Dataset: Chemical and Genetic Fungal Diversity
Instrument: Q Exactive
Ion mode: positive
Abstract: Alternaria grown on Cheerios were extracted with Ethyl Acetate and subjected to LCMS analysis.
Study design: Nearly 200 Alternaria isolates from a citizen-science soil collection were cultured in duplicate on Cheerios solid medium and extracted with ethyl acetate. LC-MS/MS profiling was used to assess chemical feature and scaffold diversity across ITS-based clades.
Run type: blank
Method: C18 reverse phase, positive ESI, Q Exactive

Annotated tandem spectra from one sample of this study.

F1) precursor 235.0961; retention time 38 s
57.0701 : 84 C4H9+; 161.0958 : 173 C11H13O+; 174.0674 : 120 C11H10O2+•; 175.0752 : 308 C11H11O2+; 179.1065 : 117 C11H15O2+; 185.0596 : 171 C12H9O2+;
189.0908 : 393 C12H13O2+; 191.0701 : 129 C11H11O3+; 217.0856 : 999 C13H13O3+; 235.0960 : 483 precursor
Call: Likely formula C13H14O4 ([M+H]+, ion C13H15O4+).

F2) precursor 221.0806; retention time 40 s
58.0653 : 154; 90.9765 : 340; 119.0489 : 155 C8H7O+; 147.0802 : 143 C10H11O+; 161.0595 : 153 C10H9O2+; 161.0958 : 175;
175.0752 : 597 C11H11O2+; 178.1226 : 172; 203.0701 : 327 C12H11O3+; 221.0804 : 999 precursor
Call: Composition C12H13O4+; not identified further.

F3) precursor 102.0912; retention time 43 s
56.9650 : 28; 57.0337 : 26 C3H5O+; 57.0701 : 411 C4H9+; 60.0446 : 47 C2H6NO+; 67.0543 : 27 C5H7+; 73.0521 : 24;
84.0807 : 149 C5H10N+; 85.0283 : 144; 85.0647 : 66 C5H9O+; 102.0912 : 999 precursor
Call: Composition C5H12NO+; not identified further.

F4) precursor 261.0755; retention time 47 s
57.0701 : 58; 177.0908 : 352 C11H13O2+; 187.0750 : 96 C12H11O2+; 205.0857 : 291 C12H13O3+; 215.0698 : 71 C13H11O3+; 217.0856 : 116 C13H13O3+;
219.0649 : 108 C12H11O4+; 233.0804 : 80 C13H13O4+; 243.0644 : 87 C14H11O4+; 261.0755 : 999 precursor
Call: Composition C14H13O5+; not identified further.

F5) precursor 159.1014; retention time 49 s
55.9347 : 114; 69.0699 : 121 C5H9+; 90.9766 : 107; 95.0854 : 999 C7H11+; 97.0647 : 325 C6H9O+; 99.0439 : 133 C5H7O2+;
113.0596 : 168 C6H9O2+; 128.9506 : 105; 141.0909 : 224 C8H13O2+; 146.9612 : 129
Call: Tentative composition C8H15O3+. This ion alone may not settle the call.

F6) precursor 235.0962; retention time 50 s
161.0959 : 172 C11H13O+; 174.0673 : 103 C11H10O2+•; 175.0751 : 270 C11H11O2+; 179.1065 : 102 C11H15O2+; 185.0596 : 146 C12H9O2+; 189.0908 : 407 C12H13O2+;
191.0698 : 101 C11H11O3+; 207.0653 : 96 C11H11O4+; 217.0856 : 999 C13H13O3+; 235.0959 : 564 precursor
Call: Likely formula C13H14O4 ([M+H]+, ion C13H15O4+).

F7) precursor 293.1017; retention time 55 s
197.0593 : 27; 201.0908 : 103 C13H13O2+; 211.0749 : 48 C14H11O2+; 213.0911 : 56 C14H13O2+; 228.9136 : 88; 229.0880 : 228;
239.0701 : 91 C15H11O3+; 257.0806 : 999 C15H13O4+; 258.0845 : 89; 275.0910 : 284 C15H15O5+
Call: Putatively Altenuene (C15H16O6, [M+H]+): O(C)c1cc(O)c2c(c1)C1=CC(O)C(O)CC1(C)OC2=O

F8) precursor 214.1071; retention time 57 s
57.0701 : 123 C4H9+; 81.0698 : 41 C6H9+; 85.0647 : 73 C5H9O+; 86.0963 : 134 C5H12N+; 95.0853 : 35; 131.9297 : 39;
149.9404 : 112; 172.0966 : 999 C8H14NO3+; 173.1003 : 39; 214.1071 : 232 precursor
Call: Composition C10H16NO4+; not identified further.

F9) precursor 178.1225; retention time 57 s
58.0653 : 134 C3H8N+; 91.0541 : 71 C7H7+; 95.0491 : 85 C6H7O+; 105.0698 : 82 C8H9+; 119.0490 : 367 C8H7O+; 133.0646 : 98 C9H9O+;
137.0596 : 48; 160.0752 : 45; 161.0595 : 150; 178.1223 : 999 precursor
Call: Composition C11H16NO+; not identified further.
Candidates for C11H16NO [M]+, with the chance of each: (2-formylphenyl)methyl-trimethylazanium, C[N+](C)(C)Cc1ccccc1C=O: 0.25 | trimethyl(phenacyl)azanium, C[N+](C)(C)CC(=O)c1ccccc1: 0.04 | (3-formylphenyl)methyl-trimethylazanium, C[N+](C)(C)Cc1cccc(C=O)c1: 0.03 | other: 0.68

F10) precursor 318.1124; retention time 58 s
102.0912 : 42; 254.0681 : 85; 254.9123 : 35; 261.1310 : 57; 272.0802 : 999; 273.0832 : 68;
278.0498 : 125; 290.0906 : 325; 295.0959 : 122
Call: Not annotated.

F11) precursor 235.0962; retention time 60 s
161.0960 : 157 C11H13O+; 174.0674 : 84; 175.0752 : 292 C11H11O2+; 179.1066 : 102 C11H15O2+; 185.0597 : 130 C12H9O2+; 189.0909 : 393 C12H13O2+;
191.0702 : 112 C11H11O3+; 207.0645 : 71 C11H11O4+; 217.0856 : 999 C13H13O3+; 235.0959 : 554 precursor
Call: Likely formula C13H14O4 ([M+H]+, ion C13H15O4+).

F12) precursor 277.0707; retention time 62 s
163.1476 : 333; 203.0701 : 549 C12H11O3+; 213.9220 : 176; 217.0858 : 173; 231.0647 : 999 C13H11O4+; 233.0797 : 160 C13H13O4+;
235.1688 : 304; 253.0549 : 148; 259.0604 : 539 C14H11O5+; 261.0760 : 198
Call: Likely formula C14H12O6 ([M+H]+, ion C14H13O6+).

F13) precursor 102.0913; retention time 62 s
56.9651 : 35; 57.0338 : 24 C3H5O+; 57.0701 : 393 C4H9+; 60.0446 : 49 C2H6NO+; 67.0543 : 28 C5H7+; 79.0178 : 23;
84.0807 : 146 C5H10N+; 85.0283 : 172; 85.0647 : 61 C5H9O+; 102.0913 : 999 precursor
Call: Composition C5H12NO+; not identified further.

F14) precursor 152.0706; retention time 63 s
79.0542 : 108 C6H7+; 83.0490 : 83 C5H7O+; 89.0597 : 88; 93.0698 : 83 C7H9+; 107.0491 : 86 C7H7O+; 107.0854 : 112;
110.0600 : 999 C6H8NO+; 111.0440 : 199 C6H7O2+; 125.0597 : 134 C7H9O2+; 152.0701 : 173 precursor
Call: Composition C8H10NO2+; not identified further.

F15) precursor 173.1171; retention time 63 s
57.0701 : 121 C4H9+; 67.0543 : 578 C5H7+; 81.0698 : 105 C6H9+; 83.0855 : 65 C6H11+; 95.0855 : 80 C7H11+; 109.1011 : 999 C8H13+;
122.0192 : 312; 132.0035 : 116; 150.0140 : 762; 173.1171 : 138 precursor
Call: Likely formula C9H16O3 ([M+H]+, ion C9H17O3+).
Candidates for C9H16O3 [M+H]+, with the chance of each: FA 9:1+1O, O=CCCCCCCCC(=O)O: 0.11 | other: 0.89

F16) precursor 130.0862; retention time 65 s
57.0702 : 377 C4H9+; 74.0236 : 769 C2H4NO2+; 74.0964 : 369 C4H12N+; 83.0854 : 337; 84.0444 : 999 C4H6NO+; 84.0807 : 456 C5H10N+;
85.0648 : 321 C5H9O+; 97.0075 : 713; 112.0757 : 324 C6H10NO+; 130.0861 : 906 precursor
Call: Composition C6H12NO2+; not identified further.

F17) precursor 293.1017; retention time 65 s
200.9176 : 96; 201.0907 : 76 C13H13O2+; 228.9134 : 179; 229.0877 : 218; 231.1010 : 67 C14H15O3+; 239.0698 : 115 C15H11O3+;
246.9234 : 71; 257.0806 : 999 C15H13O4+; 258.0840 : 65; 275.0912 : 356 C15H15O5+
Call: C15H16O6, [M+H]+: Altenuene or an isomer (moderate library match). COc1cc(O)c2c(c1)C1=CC(O)C(O)CC1(C)OC2=O

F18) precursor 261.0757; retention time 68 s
90.9765 : 74; 177.0908 : 329 C11H13O2+; 187.0752 : 82 C12H11O2+; 205.0859 : 321 C12H13O3+; 215.0695 : 78 C13H11O3+; 217.0858 : 107 C13H13O3+;
219.0649 : 97 C12H11O4+; 233.0806 : 67 C13H13O4+; 243.0648 : 81 C14H11O4+; 261.0756 : 999 precursor
Call: Likely formula C14H12O5 ([M+H]+, ion C14H13O5+).
Candidates for C14H12O5 [M+H]+, with the chance of each: COc1cc(O)c2c(=O)oc3c(c2c1)C(=O)CC3C: 0.06 | 1-deoxyrubralactone, COc1cc(O)c2c(=O)oc3c(c2c1)C(C)CC3=O: 0.06 | 6-hydroxy-2,3,8-trimethyl-4-oxochromene-5,7-dicarbaldehyde, Cc1oc2c(C)c(C=O)c(O)c(C=O)c2c(=O)c1C: 0.04 | other: 0.84

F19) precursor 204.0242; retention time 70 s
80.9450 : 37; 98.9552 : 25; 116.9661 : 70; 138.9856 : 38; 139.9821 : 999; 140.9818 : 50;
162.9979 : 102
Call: No annotation.

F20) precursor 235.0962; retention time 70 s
161.0959 : 155 C11H13O+; 174.0673 : 98; 175.0753 : 280 C11H11O2+; 179.1065 : 106 C11H15O2+; 185.0596 : 151 C12H9O2+; 189.0909 : 402 C12H13O2+;
191.0701 : 109 C11H11O3+; 207.0655 : 94 C11H11O4+; 217.0856 : 999 C13H13O3+; 235.0959 : 572 precursor
Call: Likely formula C13H14O4 ([M+H]+, ion C13H15O4+).

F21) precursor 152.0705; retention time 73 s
79.0542 : 133 C6H7+; 83.0491 : 81 C5H7O+; 89.0596 : 88; 93.0698 : 88 C7H9+; 107.0491 : 120 C7H7O+; 107.0855 : 128;
110.0600 : 999 C6H8NO+; 111.0440 : 209 C6H7O2+; 125.0596 : 140 C7H9O2+; 152.0700 : 173 precursor
Call: Composition C8H10NO2+; not identified further.

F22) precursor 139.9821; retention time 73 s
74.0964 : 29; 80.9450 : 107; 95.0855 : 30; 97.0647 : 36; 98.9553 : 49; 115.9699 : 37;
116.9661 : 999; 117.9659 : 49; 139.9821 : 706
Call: No annotation.

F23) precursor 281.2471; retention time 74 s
69.0700 : 999 C5H9+; 71.0855 : 411 C5H11+; 81.0699 : 611 C6H9+; 83.0856 : 679 C6H11+; 95.0855 : 686 C7H11+; 97.1011 : 755 C7H13+;
109.1012 : 519 C8H13+; 119.0854 : 419 C9H11+; 133.1013 : 525 C10H13+; 245.2266 : 481 C18H29+
Call: Composition C18H33O2+; not identified further.

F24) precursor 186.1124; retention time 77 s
57.0701 : 999 C4H9+; 58.0735 : 95; 81.0698 : 71 C6H9+; 85.0283 : 493 C4H5O2+; 85.0647 : 97 C5H9O+; 102.0549 : 809 C4H8NO2+;
102.0913 : 925 C5H12NO+; 103.0582 : 75; 103.0945 : 102; 123.0803 : 52 C8H11O+
Call: Composition C9H16NO3+; not identified further.

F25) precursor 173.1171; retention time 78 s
67.0543 : 618 C5H7+; 81.0699 : 83 C6H9+; 83.0855 : 69 C6H11+; 95.0854 : 71 C7H11+; 109.1011 : 999 C8H13+; 110.1044 : 59;
119.0854 : 60 C9H11+; 122.0192 : 117; 150.0140 : 293; 173.1171 : 158 precursor
Call: Level 3: related to FA 9:2, with +H2O (+18.0106 Da). That gives C9H17O3+. The link is tentative.

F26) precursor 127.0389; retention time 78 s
67.0543 : 47; 71.0492 : 49 C4H7O+; 81.0335 : 78 C5H5O+; 81.0698 : 152; 82.0651 : 55; 85.0647 : 48;
109.0284 : 203 C6H5O2+; 109.0647 : 66; 109.1011 : 38; 127.0389 : 999 precursor
Call: Composition C6H7O3+; not identified further.

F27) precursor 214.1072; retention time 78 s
57.0701 : 109 C4H9+; 81.0699 : 39; 85.0647 : 76 C5H9O+; 86.0963 : 155 C5H12N+; 95.0855 : 47 C7H11+; 149.9403 : 96;
149.9602 : 35; 172.0967 : 999 C8H14NO3+; 173.1004 : 34; 214.1072 : 275 precursor
Call: Composition C10H16NO4+; not identified further.

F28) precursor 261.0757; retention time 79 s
57.0701 : 81; 177.0908 : 341 C11H13O2+; 187.0752 : 78 C12H11O2+; 205.0859 : 310 C12H13O3+; 215.0700 : 70 C13H11O3+; 217.0856 : 104 C13H13O3+;
219.0647 : 123 C12H11O4+; 233.0801 : 57 C13H13O4+; 243.0648 : 83 C14H11O4+; 261.0756 : 999 precursor
Call: Composition C14H13O5+; not identified further.

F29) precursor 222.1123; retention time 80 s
58.0653 : 317; 91.0542 : 93 C7H7+; 119.0491 : 352 C8H7O+; 149.0233 : 408 C8H5O3+; 163.0386 : 131 C9H7O3+; 175.0754 : 109 C11H11O2+;
178.1225 : 413 C11H16NO+; 181.0853 : 125 C10H13O3+; 205.0851 : 94 C12H13O3+; 222.1121 : 999 precursor
Call: Composition C12H16NO3+; not identified further.

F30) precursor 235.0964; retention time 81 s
161.0959 : 168 C11H13O+; 174.0674 : 114 C11H10O2+•; 175.0752 : 277 C11H11O2+; 179.1067 : 126 C11H15O2+; 185.0597 : 142 C12H9O2+; 189.0909 : 394 C12H13O2+;
191.0699 : 93 C11H11O3+; 207.0652 : 107 C11H11O4+; 217.0857 : 999 C13H13O3+; 235.0961 : 530 precursor
Call: Likely formula C13H14O4 ([M+H]+, ion C13H15O4+).

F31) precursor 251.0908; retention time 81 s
59.0494 : 504 C3H7O+; 81.0698 : 224 C6H9+; 173.0596 : 265 C11H9O2+; 177.0905 : 440 C11H13O2+; 191.0701 : 999 C11H11O3+; 205.0860 : 694 C12H13O3+;
228.9133 : 314; 233.0807 : 795 C13H13O4+; 233.1536 : 257; 251.0898 : 553 precursor
Call: Likely formula C13H14O5 ([M+H]+, ion C13H15O5+).

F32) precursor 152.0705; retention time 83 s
79.0542 : 183 C6H7+; 83.0490 : 95 C5H7O+; 89.0596 : 107; 93.0698 : 98 C7H9+; 107.0490 : 168 C7H7O+; 107.0854 : 139;
110.0600 : 999 C6H8NO+; 111.0440 : 240 C6H7O2+; 125.0597 : 157 C7H9O2+; 152.0701 : 189 precursor
Call: Composition C8H10NO2+; not identified further.

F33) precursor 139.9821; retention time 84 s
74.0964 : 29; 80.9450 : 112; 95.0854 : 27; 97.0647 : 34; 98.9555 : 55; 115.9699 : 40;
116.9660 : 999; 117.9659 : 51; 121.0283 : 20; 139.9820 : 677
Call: Unassigned.

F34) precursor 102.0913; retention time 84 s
56.9650 : 80; 57.0337 : 29 C3H5O+; 57.0701 : 396 C4H9+; 60.0446 : 53 C2H6NO+; 79.0178 : 58; 84.0807 : 140 C5H10N+;
85.0283 : 196; 85.0647 : 63 C5H9O+; 88.0231 : 33; 102.0912 : 999 precursor
Call: Composition C5H12NO+; not identified further.

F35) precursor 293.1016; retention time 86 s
200.9189 : 75; 201.0901 : 81 C13H13O2+; 211.0757 : 62 C14H11O2+; 228.9131 : 137; 229.0869 : 270; 239.0703 : 107 C15H11O3+;
246.9245 : 84; 257.0806 : 999 C15H13O4+; 258.0838 : 85; 275.0907 : 282 C15H15O5+
Call: Level 3: C15H16O6 | [M+H]+ | Altenuene or isomer | COc1cc(O)c2c(c1)C1=CC(O)C(O)CC1(C)OC2=O

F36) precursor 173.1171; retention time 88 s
67.0543 : 664 C5H7+; 81.0699 : 87 C6H9+; 83.0855 : 77 C6H11+; 95.0855 : 59 C7H11+; 109.1011 : 999 C8H13+; 110.1044 : 61;
119.0855 : 61 C9H11+; 122.0191 : 89; 150.0141 : 208; 173.1172 : 135 precursor
Call: Likely formula C9H16O3 ([M+H]+, ion C9H17O3+).
Candidates for C9H16O3 [M+H]+, with the chance of each: FA 9:1+1O, O=CCCCCCCCC(=O)O: 0.11 | other: 0.89

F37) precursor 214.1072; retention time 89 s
57.0701 : 117 C4H9+; 69.0698 : 36; 81.0698 : 48 C6H9+; 85.0648 : 84 C5H9O+; 86.0964 : 165 C5H12N+; 95.0854 : 43 C7H11+;
149.9403 : 73; 172.0966 : 999 C8H14NO3+; 173.1002 : 39; 214.1073 : 287 precursor
Call: Composition C10H16NO4+; not identified further.

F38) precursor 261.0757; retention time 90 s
57.0701 : 105; 177.0909 : 444 C11H13O2+; 187.0754 : 85 C12H11O2+; 205.0857 : 356 C12H13O3+; 215.0702 : 89 C13H11O3+; 217.0853 : 128 C13H13O3+;
219.0649 : 128 C12H11O4+; 233.0814 : 64 C13H13O4+; 243.0648 : 90 C14H11O4+; 261.0756 : 999 precursor
Call: Composition C14H13O5+; not identified further.
